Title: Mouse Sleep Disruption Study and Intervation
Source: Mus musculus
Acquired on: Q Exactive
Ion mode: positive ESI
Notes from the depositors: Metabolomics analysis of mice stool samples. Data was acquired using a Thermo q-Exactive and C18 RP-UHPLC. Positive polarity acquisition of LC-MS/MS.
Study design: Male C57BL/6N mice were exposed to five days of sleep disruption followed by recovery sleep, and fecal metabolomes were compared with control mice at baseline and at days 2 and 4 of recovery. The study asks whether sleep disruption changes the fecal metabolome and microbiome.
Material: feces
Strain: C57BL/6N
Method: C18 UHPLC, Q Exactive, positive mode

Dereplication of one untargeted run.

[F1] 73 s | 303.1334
mass:56.0501 | relInt:71 | assignment:C3H6N+
mass:60.0450 | relInt:64 | assignment:C2H6NO+
mass:69.0704 | relInt:74 | assignment:C5H9+
mass:70.0656 | relInt:285 | assignment:C4H8N+
mass:72.0812 | relInt:481 | assignment:C4H10N+
mass:84.0448 | relInt:97 | assignment:C4H6NO+
mass:84.0810 | relInt:455 | assignment:C5H10N+
mass:86.0967 | relInt:999 | assignment:C5H12N+
mass:87.1000 | relInt:54
mass:89.0235 | relInt:55 | assignment:C3H5O3+
mass:105.0702 | relInt:273 | assignment:C8H9+
mass:110.0717 | relInt:54
mass:116.0709 | relInt:220 | assignment:C5H10NO2+
mass:120.0809 | relInt:108
mass:126.0915 | relInt:80 | assignment:C7H12NO+
mass:127.0392 | relInt:61 | assignment:C6H7O3+
mass:129.1024 | relInt:224
mass:130.0874 | relInt:103
mass:159.1131 | relInt:85
mass:187.1078 | relInt:120 | assignment:C8H15N2O3+
mass:189.1234 | relInt:73
mass:199.1815 | relInt:122
mass:205.1188 | relInt:129
mass:225.1029 | relInt:127 | assignment:C14H13N2O+ loss of C2H6O3
mass:267.1132 | relInt:75 | assignment:C16H15N2O2+ loss of 2 H2O
mass:285.1234 | relInt:951 | assignment:C16H17N2O3+ loss of H2O
mass:286.1275 | relInt:194
mass:303.1346 | relInt:648 | assignment:C16H19N2O4+ precursor
ID: C16H19N2O4+ fits the precursor and fragments; [M+H]+ of C16H18N2O4. Structure not assigned.

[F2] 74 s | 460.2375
mass:70.0657 | relInt:277 | assignment:C4H8N+
mass:72.0812 | relInt:456 | assignment:C4H10N+
mass:74.0605 | relInt:53 | assignment:C3H8NO+
mass:84.0446 | relInt:283 | assignment:C4H6NO+
mass:84.0810 | relInt:464 | assignment:C5H10N+
mass:86.0967 | relInt:999 | assignment:C5H12N+
mass:89.0711 | relInt:155 | assignment:C3H9N2O+
mass:101.0710 | relInt:295 | assignment:C4H9N2O+
mass:102.0550 | relInt:163 | assignment:C4H8NO2+
mass:116.0706 | relInt:159 | assignment:C5H10NO2+
mass:129.0665 | relInt:60 | assignment:C5H9N2O2+
mass:129.1024 | relInt:247
mass:130.0863 | relInt:126
mass:132.1017 | relInt:175 | assignment:C6H14NO2+
mass:133.0859 | relInt:59 | assignment:C6H13O3+
mass:155.0819 | relInt:107 | assignment:C7H11N2O2+
mass:173.0925 | relInt:149 | assignment:C7H13N2O3+
mass:173.1293 | relInt:97 | assignment:C8H17N2O2+
mass:183.0764 | relInt:124 | assignment:C8H11N2O3+
mass:197.1284 | relInt:137 | assignment:C10H17N2O2+
mass:199.1812 | relInt:112 | assignment:C11H23N2O+
mass:200.1035 | relInt:163 | assignment:C8H14N3O3+
mass:201.0869 | relInt:143 | assignment:C8H13N2O4+
mass:201.1231 | relInt:58 | assignment:C9H17N2O3+
mass:242.1511 | relInt:239 | assignment:C11H20N3O3+
mass:243.1341 | relInt:254 | assignment:C11H19N2O4+
mass:260.1605 | relInt:104 | assignment:C11H22N3O4+
mass:329.1481 | relInt:84
ID: Likely formula C19H33N5O8 ([M+H]+, ion C19H34N5O8+).

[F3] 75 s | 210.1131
mass:69.0703 | relInt:77 | assignment:C5H9+
mass:70.0656 | relInt:33 | assignment:C4H8N+
mass:73.0651 | relInt:37 | assignment:C4H9O+
mass:84.0810 | relInt:63 | assignment:C5H10N+
mass:85.0397 | relInt:18
mass:86.0967 | relInt:36 | assignment:C5H12N+
mass:87.0443 | relInt:45 | assignment:C4H7O2+
mass:89.0421 | relInt:15
mass:96.0446 | relInt:738 | assignment:C5H6NO+
mass:97.0479 | relInt:42
mass:97.0648 | relInt:18
mass:105.0337 | relInt:277 | assignment:C7H5O+
mass:113.0345 | relInt:27
mass:120.0810 | relInt:20
mass:140.0344 | relInt:15
mass:141.1026 | relInt:69
mass:148.1124 | relInt:19
mass:149.0601 | relInt:501 | assignment:C9H9O2+ loss of C2H7NO
mass:164.1073 | relInt:40 | assignment:C10H14NO+ loss of CH2O2
mass:168.0775 | relInt:18
mass:169.0975 | relInt:31
mass:175.0967 | relInt:18
mass:192.1022 | relInt:18
mass:210.1128 | relInt:999 | assignment:C11H16NO3+ precursor
ID: Composition C11H16NO3+; not identified further.

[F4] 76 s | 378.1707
mass:55.0549 | relInt:63 | assignment:C4H7+
mass:70.0656 | relInt:336 | assignment:C4H8N+
mass:72.0812 | relInt:999 | assignment:C4H10N+
mass:74.0604 | relInt:57 | assignment:C3H8NO+
mass:84.0446 | relInt:134 | assignment:C4H6NO+
mass:84.0811 | relInt:415 | assignment:C5H10N+
mass:86.0966 | relInt:369 | assignment:C5H12N+
mass:88.0395 | relInt:32
mass:102.0551 | relInt:177 | assignment:C4H8NO2+
mass:104.0530 | relInt:70 | assignment:C4H10NS+
mass:110.0717 | relInt:111 | assignment:C5H8N3+
mass:116.0709 | relInt:141 | assignment:C5H10NO2+
mass:120.0810 | relInt:79
mass:127.0868 | relInt:91 | assignment:C6H11N2O+
mass:129.1024 | relInt:87
mass:130.0865 | relInt:138
mass:136.0759 | relInt:96 | assignment:C8H10NO+
mass:150.0583 | relInt:163 | assignment:C5H12NO2S+
mass:164.1072 | relInt:33
mass:167.0819 | relInt:67 | assignment:C8H11N2O2+
mass:183.1127 | relInt:57 | assignment:C9H15N2O2+
mass:190.0503 | relInt:145 | assignment:C10H8NO3+
mass:201.1236 | relInt:474 | assignment:C9H17N2O3+
mass:213.0868 | relInt:68 | assignment:C9H13N2O4+
mass:229.1187 | relInt:330 | assignment:C10H17N2O4+
mass:261.0907 | relInt:98 | assignment:C10H17N2O4S+
mass:264.1349 | relInt:58 | assignment:C13H18N3O3+
mass:378.1680 | relInt:85 | assignment:C15H28N3O6S+ precursor
ID: Likely formula C15H27N3O6S ([M+H]+, ion C15H28N3O6S+).
Ranked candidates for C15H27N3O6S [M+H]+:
  Val-Glu-Met, CSCCC(NC(=O)C(CCC(=O)O)NC(=O)C(N)C(C)C)C(=O)O, p=50%
  not listed, p=50%

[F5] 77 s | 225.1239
mass:58.0658 | relInt:30
mass:70.0656 | relInt:48 | assignment:C4H8N+
mass:72.0812 | relInt:48 | assignment:C4H10N+
mass:79.0546 | relInt:40
mass:84.0810 | relInt:256 | assignment:C5H10N+
mass:86.0968 | relInt:31
mass:93.0701 | relInt:83 | assignment:C7H9+
mass:113.9640 | relInt:34
mass:120.0810 | relInt:33
mass:121.0651 | relInt:64 | assignment:C8H9O+
mass:126.0553 | relInt:29
mass:130.0865 | relInt:103
mass:134.0966 | relInt:809 | assignment:C9H12N+ loss of C2H5NO3
mass:135.1002 | relInt:79
mass:136.0760 | relInt:45 | assignment:C8H10NO+ loss of C3H7NO2
mass:140.0710 | relInt:39
mass:155.9742 | relInt:36
mass:161.1076 | relInt:999 | assignment:C10H13N2+ loss of CH2O2 + H2O
mass:162.0901 | relInt:38
mass:162.1110 | relInt:126
mass:165.0550 | relInt:125 | assignment:C9H9O3+ loss of C2H8N2
mass:179.1182 | relInt:96 | assignment:C10H15N2O+ loss of CH2O2
mass:180.1014 | relInt:174 | assignment:C10H14NO2+ loss of CH3NO
mass:197.1287 | relInt:207 | assignment:C10H17N2O2+ loss of CO
mass:198.1320 | relInt:31
mass:200.9722 | relInt:33
mass:208.0604 | relInt:29
mass:225.1244 | relInt:179 | assignment:C11H17N2O3+ precursor
ID: Likely formula C11H16N2O3 ([M+H]+, ion C11H17N2O3+). Class: Carboxylic acids and derivatives.
Ranked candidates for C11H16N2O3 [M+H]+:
  2-amino-6-(2-formylpyrrol-1-yl)hexanoic acid, NC(CCCCn1cccc1C=O)C(=O)O, p=20%
  O=CNC(CCCCn1cccc1)C(=O)O (in silico), p=5%
  not listed, p=75%

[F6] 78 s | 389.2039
mass:70.0655 | relInt:170 | assignment:C4H8N+
mass:72.0812 | relInt:201 | assignment:C4H10N+
mass:84.0447 | relInt:243 | assignment:C4H6NO+
mass:84.0811 | relInt:310 | assignment:C5H10N+
mass:86.0967 | relInt:999 | assignment:C5H12N+
mass:89.0600 | relInt:110 | assignment:C4H9O2+
mass:102.0552 | relInt:269 | assignment:C4H8NO2+
mass:116.0707 | relInt:109 | assignment:C5H10NO2+
mass:129.0661 | relInt:65 | assignment:C5H9N2O2+
mass:129.1023 | relInt:105
mass:130.0862 | relInt:81
mass:132.1021 | relInt:714 | assignment:C6H14NO2+
mass:141.0661 | relInt:314 | assignment:C6H9N2O2+
mass:143.1182 | relInt:86 | assignment:C7H15N2O+
mass:155.0818 | relInt:78 | assignment:C7H11N2O2+
mass:157.1342 | relInt:118 | assignment:C8H17N2O+
mass:159.0768 | relInt:404 | assignment:C6H11N2O3+
mass:173.0923 | relInt:222 | assignment:C7H13N2O3+
mass:187.0717 | relInt:608 | assignment:C7H11N2O4+
mass:189.1237 | relInt:126 | assignment:C8H17N2O3+
mass:199.1810 | relInt:228 | assignment:C11H23N2O+
mass:201.0868 | relInt:202 | assignment:C8H13N2O4+
mass:203.1395 | relInt:501 | assignment:C9H19N2O3+
mass:227.1747 | relInt:83 | assignment:C12H23N2O2+
mass:241.0822 | relInt:79 | assignment:C10H13N2O5+
mass:243.1342 | relInt:62 | assignment:C11H19N2O4+
mass:258.1084 | relInt:245 | assignment:C10H16N3O5+
mass:325.1875 | relInt:72 | assignment:C15H25N4O4+ loss of CH2O2 + H2O
ID: Likely formula C16H28N4O7 ([M+H]+, ion C16H29N4O7+).

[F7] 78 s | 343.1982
mass:70.0656 | relInt:688 | assignment:C4H8N+
mass:72.0812 | relInt:311 | assignment:C4H10N+
mass:84.0448 | relInt:75 | assignment:C4H6NO+
mass:84.0810 | relInt:455 | assignment:C5H10N+
mass:86.0967 | relInt:647 | assignment:C5H12N+
mass:87.0444 | relInt:92 | assignment:C4H7O2+
mass:89.0599 | relInt:251 | assignment:C4H9O2+
mass:105.0337 | relInt:622 | assignment:C7H5O+
mass:110.0714 | relInt:108 | assignment:C5H8N3+
mass:116.0708 | relInt:399 | assignment:C5H10NO2+
mass:129.1024 | relInt:109
mass:130.0866 | relInt:95
mass:133.0861 | relInt:173 | assignment:C6H13O3+
mass:141.1024 | relInt:89 | assignment:C7H13N2O+
mass:145.0319 | relInt:122
mass:155.0820 | relInt:98 | assignment:C7H11N2O2+
mass:155.1181 | relInt:101 | assignment:C8H15N2O+
mass:163.0430 | relInt:214
mass:163.0756 | relInt:999 | assignment:C10H11O2+
mass:164.0794 | relInt:82
mass:185.0925 | relInt:93 | assignment:C8H13N2O3+
mass:195.0766 | relInt:89 | assignment:C9H11N2O3+
mass:200.1402 | relInt:412 | assignment:C9H18N3O2+
mass:228.1350 | relInt:87 | assignment:C10H18N3O3+
mass:229.1553 | relInt:128 | assignment:C11H21N2O3+
mass:267.1346 | relInt:74 | assignment:C13H19N2O4+ loss of C2H8N2O
mass:309.1442 | relInt:118
mass:327.2019 | relInt:86
ID: Likely formula C15H26N4O5 ([M+H]+, ion C15H27N4O5+).

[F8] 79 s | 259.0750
mass:55.0185 | relInt:31
mass:56.0501 | relInt:25
mass:69.0704 | relInt:21
mass:70.0656 | relInt:70 | assignment:C4H8N+
mass:72.0812 | relInt:104 | assignment:C4H10N+
mass:80.0497 | relInt:33
mass:84.0811 | relInt:278 | assignment:C5H10N+
mass:86.0967 | relInt:245 | assignment:C5H12N+
mass:100.0758 | relInt:21
mass:103.1232 | relInt:21
mass:114.0373 | relInt:52 | assignment:C5H8NS+
mass:116.0708 | relInt:28
mass:120.0812 | relInt:38
mass:129.1024 | relInt:108
mass:130.0863 | relInt:37
mass:133.0317 | relInt:42 | assignment:C5H9O2S+
mass:142.0324 | relInt:999 | assignment:C6H8NOS+
mass:143.0360 | relInt:71
mass:147.1129 | relInt:46
mass:170.0273 | relInt:186 | assignment:C7H8NO2S+ loss of C3H7NO2
mass:175.1187 | relInt:24
mass:199.0536 | relInt:40 | assignment:C8H11N2O2S+ loss of C2H4O2
mass:214.0616 | relInt:26
mass:232.0724 | relInt:142
mass:241.0645 | relInt:309 | assignment:C10H13N2O3S+ loss of H2O
mass:242.0663 | relInt:28
mass:243.1713 | relInt:21
mass:259.0753 | relInt:105 | assignment:C10H15N2O4S+ precursor
ID: Likely formula C10H14N2O4S ([M+H]+, ion C10H15N2O4S+).

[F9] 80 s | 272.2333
mass:55.0549 | relInt:24
mass:69.0703 | relInt:52 | assignment:C5H9+
mass:70.0656 | relInt:269 | assignment:C4H8N+
mass:72.0449 | relInt:28
mass:72.0812 | relInt:417 | assignment:C4H10N+
mass:82.0654 | relInt:46 | assignment:C5H8N+
mass:84.0446 | relInt:78 | assignment:C4H6NO+
mass:84.0811 | relInt:603 | assignment:C5H10N+
mass:86.0967 | relInt:570 | assignment:C5H12N+
mass:100.0759 | relInt:770 | assignment:C5H10NO+
mass:101.0793 | relInt:49
mass:110.0712 | relInt:56 | assignment:C5H8N3+
mass:112.0874 | relInt:27
mass:116.0711 | relInt:140 | assignment:C5H10NO2+
mass:120.0808 | relInt:51
mass:124.1123 | relInt:141 | assignment:C8H14N+
mass:128.0707 | relInt:70 | assignment:C6H10NO2+
mass:129.1025 | relInt:335
mass:130.0867 | relInt:95
mass:132.1023 | relInt:82 | assignment:C6H14NO2+
mass:141.1388 | relInt:67 | assignment:C8H17N2+
mass:142.1231 | relInt:270 | assignment:C8H16NO+
mass:156.0774 | relInt:44
mass:156.1389 | relInt:116 | assignment:C9H18NO+
mass:211.0870 | relInt:73
mass:213.1235 | relInt:146
mass:255.2076 | relInt:46 | assignment:C14H27N2O2+ loss of NH3
mass:272.2334 | relInt:999 | assignment:C14H30N3O2+ precursor
ID: Likely formula C14H29N3O2 ([M+H]+, ion C14H30N3O2+).

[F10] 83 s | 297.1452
mass:70.0656 | relInt:282 | assignment:C4H8N+
mass:72.0812 | relInt:178 | assignment:C4H10N+
mass:84.0446 | relInt:73 | assignment:C4H6NO+
mass:84.0810 | relInt:620 | assignment:C5H10N+
mass:86.0966 | relInt:380 | assignment:C5H12N+
mass:87.0444 | relInt:117 | assignment:C4H7O2+
mass:100.0760 | relInt:111 | assignment:C5H10NO+
mass:110.0713 | relInt:71
mass:116.0707 | relInt:95 | assignment:C5H10NO2+
mass:120.0810 | relInt:612
mass:121.0845 | relInt:49
mass:126.0552 | relInt:202 | assignment:C6H8NO2+
mass:126.0916 | relInt:61 | assignment:C7H12NO+
mass:129.1024 | relInt:142
mass:130.0866 | relInt:161
mass:136.0760 | relInt:169 | assignment:C8H10NO+
mass:137.0793 | relInt:94
mass:175.1194 | relInt:104
mass:177.1023 | relInt:175 | assignment:C10H13N2O+
mass:191.1179 | relInt:80 | assignment:C11H15N2O+
mass:192.1034 | relInt:70 | assignment:C11H14NO2+
mass:208.0609 | relInt:89 | assignment:C10H10NO4+ loss of C4H11NO
mass:251.1045 | relInt:52 | assignment:C12H15N2O4+ loss of C2H6O
mass:251.1397 | relInt:73 | assignment:C13H19N2O3+ loss of CH2O2
mass:272.1716 | relInt:160
mass:275.1380 | relInt:85
mass:281.1852 | relInt:70
mass:297.1448 | relInt:999 | assignment:C14H21N2O5+ precursor
ID: Composition C14H21N2O5+; not identified further.

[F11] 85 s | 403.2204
mass:70.0656 | relInt:357 | assignment:C4H8N+
mass:72.0812 | relInt:999 | assignment:C4H10N+
mass:84.0447 | relInt:221 | assignment:C4H6NO+
mass:84.0810 | relInt:484 | assignment:C5H10N+
mass:86.0967 | relInt:942 | assignment:C5H12N+
mass:102.0551 | relInt:265 | assignment:C4H8NO2+
mass:110.0714 | relInt:163 | assignment:C5H8N3+
mass:115.0869 | relInt:275 | assignment:C5H11N2O+
mass:116.0710 | relInt:206 | assignment:C5H10NO2+
mass:129.1024 | relInt:260
mass:130.0865 | relInt:130
mass:132.1022 | relInt:274 | assignment:C6H14NO2+
mass:143.0817 | relInt:319 | assignment:C6H11N2O2+
mass:143.1180 | relInt:181 | assignment:C7H15N2O+
mass:155.0820 | relInt:86 | assignment:C7H11N2O2+
mass:157.0976 | relInt:80 | assignment:C7H13N2O2+
mass:157.1340 | relInt:131 | assignment:C8H17N2O+
mass:171.1134 | relInt:135 | assignment:C8H15N2O2+
mass:173.0926 | relInt:222 | assignment:C7H13N2O3+
mass:185.1291 | relInt:97 | assignment:C9H17N2O2+
mass:187.1083 | relInt:83 | assignment:C8H15N2O3+
mass:197.1292 | relInt:134 | assignment:C10H17N2O2+
mass:201.0878 | relInt:216 | assignment:C8H13N2O4+
mass:201.1238 | relInt:116 | assignment:C9H17N2O3+
mass:203.1396 | relInt:188 | assignment:C9H19N2O3+
mass:233.1137 | relInt:128 | assignment:C9H17N2O5+
mass:243.1338 | relInt:311 | assignment:C11H19N2O4+
mass:272.1241 | relInt:128 | assignment:C11H18N3O5+
ID: Likely formula C17H30N4O7 ([M+H]+, ion C17H31N4O7+).

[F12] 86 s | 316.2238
mass:56.0501 | relInt:25
mass:60.0450 | relInt:43 | assignment:C2H6NO+
mass:69.0702 | relInt:28
mass:70.0656 | relInt:149 | assignment:C4H8N+
mass:72.0812 | relInt:132 | assignment:C4H10N+
mass:74.0604 | relInt:22
mass:84.0446 | relInt:48 | assignment:C4H6NO+
mass:84.0811 | relInt:183 | assignment:C5H10N+
mass:86.0967 | relInt:924 | assignment:C5H12N+
mass:87.0998 | relInt:43
mass:102.0550 | relInt:21
mass:105.0337 | relInt:182 | assignment:C7H5O+
mass:116.0708 | relInt:166 | assignment:C5H10NO2+
mass:120.0809 | relInt:25
mass:129.1024 | relInt:103
mass:130.0867 | relInt:38
mass:143.1183 | relInt:37
mass:147.1135 | relInt:24
mass:149.0600 | relInt:999 | assignment:C9H9O2+
mass:150.0635 | relInt:150
mass:157.0980 | relInt:21
mass:170.0635 | relInt:21
mass:173.1287 | relInt:63 | assignment:C8H17N2O2+
mass:199.1807 | relInt:323 | assignment:C11H23N2O+
mass:200.1841 | relInt:33
mass:203.1396 | relInt:56 | assignment:C9H19N2O3+
mass:227.1759 | relInt:96 | assignment:C12H23N2O2+ loss of C3H7NO2
mass:299.1022 | relInt:92
ID: Likely formula C15H29N3O4 ([M+H]+, ion C15H30N3O4+).

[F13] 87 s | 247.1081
mass:74.0241 | relInt:27
mass:84.0811 | relInt:49 | assignment:C5H10N+
mass:86.0967 | relInt:42
mass:124.0872 | relInt:21
mass:129.0701 | relInt:28
mass:129.1025 | relInt:26
mass:130.0654 | relInt:69 | assignment:C9H8N+
mass:132.0810 | relInt:57 | assignment:C9H10N+
mass:144.0810 | relInt:108 | assignment:C10H10N+
mass:146.0603 | relInt:63 | assignment:C9H8NO+
mass:156.0812 | relInt:999 | assignment:C11H10N+ loss of C2H5NO3
mass:157.0846 | relInt:135
mass:158.0969 | relInt:22
mass:160.0760 | relInt:54 | assignment:C10H10NO+ loss of C3H5NO2
mass:168.0810 | relInt:43 | assignment:C12H10N+ loss of CH5NO3
mass:170.0604 | relInt:110 | assignment:C11H8NO+ loss of C2H7NO2
mass:174.0917 | relInt:222 | assignment:C11H12NO+ loss of C2H3NO2
mass:175.0955 | relInt:30
mass:183.0918 | relInt:28
mass:184.0760 | relInt:90 | assignment:C12H10NO+ loss of CH5NO2
mass:188.0709 | relInt:145 | assignment:C11H10NO2+ loss of C2H5NO
mass:201.1017 | relInt:29
mass:202.0866 | relInt:101 | assignment:C12H12NO2+ loss of CH3NO
mass:212.0710 | relInt:36
mass:229.0976 | relInt:104 | assignment:C13H13N2O2+ loss of H2O
mass:230.0816 | relInt:267 | assignment:C13H12NO3+ loss of NH3
mass:231.0851 | relInt:48
mass:247.1079 | relInt:168 | assignment:C13H15N2O3+ precursor
ID: Likely formula C13H14N2O3 ([M+H]+, ion C13H15N2O3+).
Ranked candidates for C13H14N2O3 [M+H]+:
  O=C(O)C1Cc2c([nH]c3ccccc23)C(CO)N1, p=43%
  2-amino-5-(1H-indol-3-yl)-4-oxopentanoic acid, NC(CC(=O)Cc1c[nH]c2ccccc12)C(=O)O, p=4%
  not listed, p=53%

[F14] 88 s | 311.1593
mass:56.0500 | relInt:142 | assignment:C3H6N+
mass:60.0449 | relInt:70 | assignment:C2H6NO+
mass:69.0704 | relInt:190 | assignment:C5H9+
mass:70.0656 | relInt:659 | assignment:C4H8N+
mass:72.0811 | relInt:379 | assignment:C4H10N+
mass:73.0288 | relInt:198 | assignment:C3H5O2+
mass:74.0606 | relInt:209 | assignment:C3H8NO+
mass:76.0396 | relInt:66 | assignment:C2H6NO2+
mass:84.0446 | relInt:189 | assignment:C4H6NO+
mass:84.0811 | relInt:999 | assignment:C5H10N+
mass:86.0967 | relInt:753 | assignment:C5H12N+
mass:89.0599 | relInt:251 | assignment:C4H9O2+
mass:96.0446 | relInt:698 | assignment:C5H6NO+
mass:97.0652 | relInt:77 | assignment:C6H9O+
mass:102.0552 | relInt:209 | assignment:C4H8NO2+
mass:110.0716 | relInt:167
mass:116.0709 | relInt:372 | assignment:C5H10NO2+
mass:120.0661 | relInt:201
mass:120.0809 | relInt:277
mass:127.0392 | relInt:75 | assignment:C6H7O3+
mass:129.1024 | relInt:263
mass:130.0864 | relInt:195
mass:133.0861 | relInt:134 | assignment:C6H13O3+
mass:134.0966 | relInt:390 | assignment:C9H12N+
mass:136.0762 | relInt:163 | assignment:C8H10NO+
mass:140.0345 | relInt:120 | assignment:C6H6NO3+
mass:166.0873 | relInt:72 | assignment:C9H12NO2+
mass:311.1604 | relInt:982 | assignment:C15H23N2O5+ precursor
ID: Ion formula probably C15H23N2O5+. Another ion of the same compound would help confirm this.

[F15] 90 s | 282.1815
mass:69.0703 | relInt:108 | assignment:C5H9+
mass:70.0656 | relInt:507 | assignment:C4H8N+
mass:72.0812 | relInt:349 | assignment:C4H10N+
mass:82.0654 | relInt:747 | assignment:C5H8N+
mass:84.0446 | relInt:122 | assignment:C4H6NO+
mass:84.0810 | relInt:876 | assignment:C5H10N+
mass:86.0967 | relInt:515 | assignment:C5H12N+
mass:87.0442 | relInt:105 | assignment:C4H7O2+
mass:87.0999 | relInt:66
mass:89.0599 | relInt:844
mass:108.0810 | relInt:90 | assignment:C7H10N+
mass:110.0714 | relInt:129 | assignment:C5H8N3+
mass:112.0757 | relInt:99 | assignment:C6H10NO+
mass:114.0915 | relInt:583 | assignment:C6H12NO+
mass:116.0705 | relInt:202 | assignment:C5H10NO2+
mass:120.0809 | relInt:231
mass:128.0709 | relInt:77 | assignment:C6H10NO2+
mass:129.1025 | relInt:193
mass:130.0865 | relInt:163
mass:133.0861 | relInt:401
mass:134.0963 | relInt:83 | assignment:C9H12N+
mass:136.0754 | relInt:202 | assignment:C8H10NO+
mass:140.0707 | relInt:66 | assignment:C7H10NO2+
mass:205.1343 | relInt:130 | assignment:C12H17N2O+ loss of C2H7NO2
mass:237.1228 | relInt:97 | assignment:C12H17N2O3+ loss of C2H7N
mass:238.1917 | relInt:999 | assignment:C13H24N3O+ loss of CO2
mass:239.1947 | relInt:137
mass:282.1813 | relInt:653 | assignment:C14H24N3O3+ precursor
ID: Formula only (level 4): C14H23N3O3, [M+H]+.

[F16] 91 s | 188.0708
mass:55.9350 | relInt:52
mass:69.0703 | relInt:40
mass:72.0812 | relInt:39
mass:81.0703 | relInt:44
mass:83.0856 | relInt:30
mass:84.0446 | relInt:55 | assignment:C4H6NO+
mass:84.0810 | relInt:122
mass:86.0966 | relInt:103
mass:88.0219 | relInt:39
mass:90.9478 | relInt:35
mass:95.0857 | relInt:41
mass:97.1015 | relInt:40
mass:118.0654 | relInt:50 | assignment:C8H8N+ loss of C3H2O2
mass:123.0806 | relInt:93
mass:123.9456 | relInt:41
mass:125.0960 | relInt:56
mass:128.0709 | relInt:63
mass:128.9509 | relInt:32
mass:129.1022 | relInt:75
mass:142.0653 | relInt:176 | assignment:C10H8N+ loss of CH2O2
mass:144.0807 | relInt:45 | assignment:C10H10N+ loss of CO2
mass:146.0603 | relInt:311 | assignment:C9H8NO+ loss of C2H2O
mass:160.0763 | relInt:40
mass:163.9407 | relInt:52
mass:170.0603 | relInt:999 | assignment:C11H8NO+ loss of H2O
mass:171.0640 | relInt:148
mass:181.9508 | relInt:44
mass:188.0709 | relInt:477 | assignment:C11H10NO2+ precursor
ID: Composition C11H10NO2+; not identified further. Possibly formed in the source.

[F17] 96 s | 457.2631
mass:60.0450 | relInt:54 | assignment:C2H6NO+
mass:70.0656 | relInt:999 | assignment:C4H8N+
mass:72.0812 | relInt:374 | assignment:C4H10N+
mass:74.0604 | relInt:72 | assignment:C3H8NO+
mass:81.0337 | relInt:51 | assignment:C5H5O+
mass:84.0447 | relInt:119 | assignment:C4H6NO+
mass:84.0811 | relInt:551 | assignment:C5H10N+
mass:86.0967 | relInt:509 | assignment:C5H12N+
mass:102.0551 | relInt:71 | assignment:C4H8NO2+
mass:110.0714 | relInt:140 | assignment:C5H8N3+
mass:116.0707 | relInt:221 | assignment:C5H10NO2+
mass:118.0864 | relInt:46 | assignment:C5H12NO2+
mass:120.0810 | relInt:96
mass:128.0709 | relInt:46 | assignment:C6H10NO2+
mass:129.1024 | relInt:265
mass:130.0501 | relInt:63 | assignment:C5H8NO3+
mass:130.0863 | relInt:124
mass:136.0758 | relInt:94 | assignment:C8H10NO+
mass:147.0767 | relInt:52 | assignment:C5H11N2O3+
mass:156.0774 | relInt:45 | assignment:C6H10N3O2+
mass:164.1075 | relInt:48 | assignment:C10H14NO+
mass:175.1194 | relInt:44 | assignment:C6H15N4O2+
mass:185.1651 | relInt:61 | assignment:C10H21N2O+
mass:187.1077 | relInt:90 | assignment:C8H15N2O3+
mass:229.1551 | relInt:116 | assignment:C11H21N2O3+
mass:245.1134 | relInt:569 | assignment:C10H17N2O5+
mass:246.1168 | relInt:62
mass:345.2251 | relInt:63
ID: Likely formula C21H36N4O7 ([M+H]+, ion C21H37N4O7+).

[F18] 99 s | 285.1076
mass:68.0499 | relInt:21
mass:70.0656 | relInt:117 | assignment:C4H8N+
mass:72.0811 | relInt:30
mass:84.0810 | relInt:284 | assignment:C5H10N+
mass:86.0967 | relInt:138 | assignment:C5H12N+
mass:116.0708 | relInt:540 | assignment:C5H10NO2+
mass:128.1072 | relInt:62 | assignment:C7H14NO+
mass:129.1024 | relInt:21
mass:130.0865 | relInt:125
mass:133.0318 | relInt:41
mass:134.0966 | relInt:999 | assignment:C9H12N+
mass:135.1001 | relInt:101
mass:143.1181 | relInt:204
mass:171.1129 | relInt:31
mass:178.0866 | relInt:65 | assignment:C10H12NO2+
mass:197.1287 | relInt:395 | assignment:C10H17N2O2+ loss of C2O4
mass:198.1322 | relInt:46
mass:239.1028 | relInt:52 | assignment:C11H15N2O4+ loss of CH2O2
ID: Level 4: C12H16N2O6 | [M+H]+.

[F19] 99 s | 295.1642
mass:70.0655 | relInt:57 | assignment:C4H8N+
mass:72.0812 | relInt:67 | assignment:C4H10N+
mass:84.0810 | relInt:112 | assignment:C5H10N+
mass:86.0966 | relInt:180 | assignment:C5H12N+
mass:91.0543 | relInt:30 | assignment:C7H7+
mass:96.0446 | relInt:40
mass:116.0708 | relInt:37
mass:119.0493 | relInt:47 | assignment:C8H7O+
mass:120.0810 | relInt:34
mass:121.0650 | relInt:20 | assignment:C8H9O+
mass:129.1024 | relInt:46
mass:130.0865 | relInt:24
mass:132.1022 | relInt:33 | assignment:C6H14NO2+
mass:134.0813 | relInt:27
mass:136.0759 | relInt:999 | assignment:C8H10NO+
mass:137.0795 | relInt:87
mass:162.0414 | relInt:49
mass:249.1600 | relInt:22 | assignment:C14H21N2O2+ loss of CH2O2
mass:295.1648 | relInt:110 | assignment:C15H23N2O4+ precursor
ID: [M+H]+, C15H22N2O4, CC(C)CC(NC(=O)C(N)Cc1ccc(O)cc1)C(=O)O, H-Tyr-Leu-OH [level 2] The isomer H-Tyr-Ile-OH (CCC(C)C(NC(=O)C(N)Cc1ccc(O)cc1)C(=O)O) fits about as well.

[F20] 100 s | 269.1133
mass:70.0656 | relInt:45 | assignment:C4H8N+
mass:72.0812 | relInt:24
mass:84.0811 | relInt:151 | assignment:C5H10N+
mass:86.0967 | relInt:89 | assignment:C5H12N+
mass:120.0811 | relInt:38
mass:129.1025 | relInt:34
mass:130.0865 | relInt:57
mass:134.0967 | relInt:602 | assignment:C9H12N+
mass:135.1002 | relInt:57
mass:160.0759 | relInt:20
mass:161.1077 | relInt:416 | assignment:C10H13N2+
mass:162.0920 | relInt:28
mass:162.1115 | relInt:38
mass:178.0866 | relInt:809 | assignment:C10H12NO2+ loss of C2H5NO3
mass:179.0903 | relInt:91
mass:179.1179 | relInt:46 | assignment:C10H15N2O+ loss of C2H2O4
mass:197.1287 | relInt:124 | assignment:C10H17N2O2+ loss of C2O3
mass:205.0976 | relInt:999 | assignment:C11H13N2O2+ loss of CH2O2 + H2O
mass:206.1010 | relInt:137
mass:223.1083 | relInt:134 | assignment:C11H15N2O3+ loss of CH2O2
mass:224.1117 | relInt:21
mass:225.1242 | relInt:47 | assignment:C11H17N2O3+ loss of CO2
mass:251.1032 | relInt:21
mass:269.1131 | relInt:199 | assignment:C12H17N2O5+ precursor
ID: Likely formula C12H16N2O5 ([M+H]+, ion C12H17N2O5+).
Ranked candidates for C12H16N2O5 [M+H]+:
  NC(CCCCn1c(C=O)ccc1C(=O)O)C(=O)O (in silico), p=18%
  not listed, p=82%

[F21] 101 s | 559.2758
mass:56.0500 | relInt:60 | assignment:C3H6N+
mass:70.0656 | relInt:999 | assignment:C4H8N+
mass:72.0812 | relInt:402 | assignment:C4H10N+
mass:74.0604 | relInt:81 | assignment:C3H8NO+
mass:81.0337 | relInt:72 | assignment:C5H5O+
mass:84.0446 | relInt:172 | assignment:C4H6NO+
mass:84.0810 | relInt:511 | assignment:C5H10N+
mass:86.0966 | relInt:805 | assignment:C5H12N+
mass:87.0556 | relInt:77 | assignment:C3H7N2O+
mass:88.0396 | relInt:60 | assignment:C3H6NO2+
mass:102.0554 | relInt:90 | assignment:C4H8NO2+
mass:110.0717 | relInt:114 | assignment:C5H8N3+
mass:116.0708 | relInt:258 | assignment:C5H10NO2+
mass:129.1024 | relInt:320
mass:130.0504 | relInt:71 | assignment:C5H8NO3+
mass:130.0865 | relInt:120
mass:136.0757 | relInt:111 | assignment:C8H10NO+
mass:147.1133 | relInt:58 | assignment:C6H15N2O2+
mass:148.0612 | relInt:63
mass:157.1340 | relInt:72 | assignment:C8H17N2O+
mass:171.1129 | relInt:61 | assignment:C8H15N2O2+
mass:185.1288 | relInt:59 | assignment:C9H17N2O2+
mass:199.1080 | relInt:97 | assignment:C9H15N2O3+
mass:202.0826 | relInt:77 | assignment:C7H12N3O4+
mass:217.1189 | relInt:640
mass:230.0775 | relInt:194 | assignment:C8H12N3O5+
mass:343.1627 | relInt:161 | assignment:C14H23N4O6+
mass:374.1575 | relInt:65 | assignment:C15H24N3O8+
ID: Likely formula C23H38N6O10 ([M+H]+, ion C23H39N6O10+).

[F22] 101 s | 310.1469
mass:84.0810 | relInt:44 | assignment:C5H10N+
mass:86.0966 | relInt:19
mass:100.0216 | relInt:118 | assignment:C4H6NS+
mass:105.0006 | relInt:37 | assignment:C3H5O2S+
mass:146.0272 | relInt:627 | assignment:C5H8NO2S+
mass:147.0309 | relInt:34
mass:310.1468 | relInt:999 | assignment:C16H24NO3S+ precursor
ID: Formula only (level 4): C16H23NO3S, [M+H]+.
